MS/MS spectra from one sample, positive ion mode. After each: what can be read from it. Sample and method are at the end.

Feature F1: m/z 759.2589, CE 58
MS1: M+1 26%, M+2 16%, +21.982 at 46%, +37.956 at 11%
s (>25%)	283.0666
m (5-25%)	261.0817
Level 4: C22H52N2O24P+. It comes off at 76 s.
Peak formulas, by exact mass: 283.0666 C8H16N2O7P+

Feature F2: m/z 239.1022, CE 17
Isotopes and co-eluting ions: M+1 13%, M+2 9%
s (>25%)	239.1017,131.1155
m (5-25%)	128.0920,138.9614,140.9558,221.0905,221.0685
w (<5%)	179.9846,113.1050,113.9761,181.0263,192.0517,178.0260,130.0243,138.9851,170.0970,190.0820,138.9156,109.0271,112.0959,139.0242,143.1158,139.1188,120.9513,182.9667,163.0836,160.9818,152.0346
Not annotated. It comes off at 159 s.

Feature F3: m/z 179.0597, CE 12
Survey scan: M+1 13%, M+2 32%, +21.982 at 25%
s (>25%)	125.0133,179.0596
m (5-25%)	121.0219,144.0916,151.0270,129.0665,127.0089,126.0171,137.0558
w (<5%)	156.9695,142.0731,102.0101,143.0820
Composition C11H12Cl+; not identified further. Possibly formed in the source. Confidence 0.98. It comes off at 339 s.
Peak formulas, by exact mass: 125.0133 C7H6Cl+ (C4H6 lost); 144.0916 C11H12+•; 179.0596 precursor

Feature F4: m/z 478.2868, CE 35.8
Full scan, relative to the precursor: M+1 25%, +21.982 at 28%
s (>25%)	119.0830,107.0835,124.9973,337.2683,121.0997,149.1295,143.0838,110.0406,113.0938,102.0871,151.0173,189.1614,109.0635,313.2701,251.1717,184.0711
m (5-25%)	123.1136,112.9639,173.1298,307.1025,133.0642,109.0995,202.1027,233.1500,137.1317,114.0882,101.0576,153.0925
Level 4: C23H45NO7P+. It comes off at 503 s.
Peak formulas, by exact mass: 109.0635 C7H9O+; 109.0995 C8H13+; 121.0997 C9H13+; 133.0642 C9H9O+; 137.1317 C10H17+; 143.0838 C11H11+; 184.0711 C5H15NO4P+; 189.1614 C14H21+; 313.2701 C19H37O3+

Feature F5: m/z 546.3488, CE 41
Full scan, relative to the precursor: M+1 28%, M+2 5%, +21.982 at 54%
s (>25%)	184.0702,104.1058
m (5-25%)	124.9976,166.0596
lysophosphatidylcholine; LPC 20:3; C28H52NO7P; [M+H]+. It comes off at 542 s.
Peak formulas, by exact mass: 104.1058 C5H14NO+

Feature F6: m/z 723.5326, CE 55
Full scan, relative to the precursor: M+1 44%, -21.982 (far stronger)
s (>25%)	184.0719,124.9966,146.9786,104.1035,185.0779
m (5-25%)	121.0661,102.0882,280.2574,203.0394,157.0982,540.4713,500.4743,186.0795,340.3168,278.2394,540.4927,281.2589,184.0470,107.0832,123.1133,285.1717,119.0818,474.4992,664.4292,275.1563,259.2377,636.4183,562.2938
Composition C39H77N2NaO6P+; not identified further. Likely class: Sphingolipids. Another ion of the same compound would help confirm this. Confidence 0.95. It comes off at 641 s.
Peak formulas, by exact mass: 124.9966 C4HN2O3+; 280.2574 C16H35NNaO+; 340.3168 C21H42NO2+; 500.4743 C32H63NNaO+

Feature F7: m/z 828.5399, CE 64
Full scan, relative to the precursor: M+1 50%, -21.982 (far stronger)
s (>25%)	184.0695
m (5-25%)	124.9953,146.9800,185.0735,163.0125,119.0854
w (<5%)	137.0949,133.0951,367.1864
Composition C46H80NNaO8P+; not identified further. Likely class: Glycerophospholipids. Another ion of the same compound would help confirm this. Confidence 0.92. It comes off at 675 s.
Peak formulas, by exact mass: 119.0854 C9H11+; 137.0949 C9H13O+; 146.9800 C2H5NaO4P+; 163.0125 C3H9NaO4P+

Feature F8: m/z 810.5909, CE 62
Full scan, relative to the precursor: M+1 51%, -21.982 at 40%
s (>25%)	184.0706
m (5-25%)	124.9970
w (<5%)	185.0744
Composition C46H85NO8P+; not identified further. Likely class: Glycerophospholipids. Confidence 1.00. It comes off at 680 s.
Peak formulas, by exact mass: 184.0706 C9H12O4+•

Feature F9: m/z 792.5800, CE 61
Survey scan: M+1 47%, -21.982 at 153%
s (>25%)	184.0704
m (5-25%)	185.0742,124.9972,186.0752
Composition C46H83NO7P+; not identified further. Likely class: Glycerophospholipids. Confidence 1.00. It comes off at 681 s.
Peak formulas, by exact mass: 184.0704 C9H12O4+•

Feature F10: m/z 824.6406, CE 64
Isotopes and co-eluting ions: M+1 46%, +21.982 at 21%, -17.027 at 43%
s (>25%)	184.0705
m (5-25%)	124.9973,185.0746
Composition C48H91NO7P+; not identified further. Likely class: Glycerophospholipids. Confidence 0.93. It comes off at 695 s.
Peak formulas, by exact mass: 184.0705 C9H12O4+•

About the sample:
Organism or sample type: Homo sapiens
Acquired on: Agilent 6550 QTOF
Material: follicular fluid
Clinical group: unexplained infertility
Method: RPLC positive mode
Run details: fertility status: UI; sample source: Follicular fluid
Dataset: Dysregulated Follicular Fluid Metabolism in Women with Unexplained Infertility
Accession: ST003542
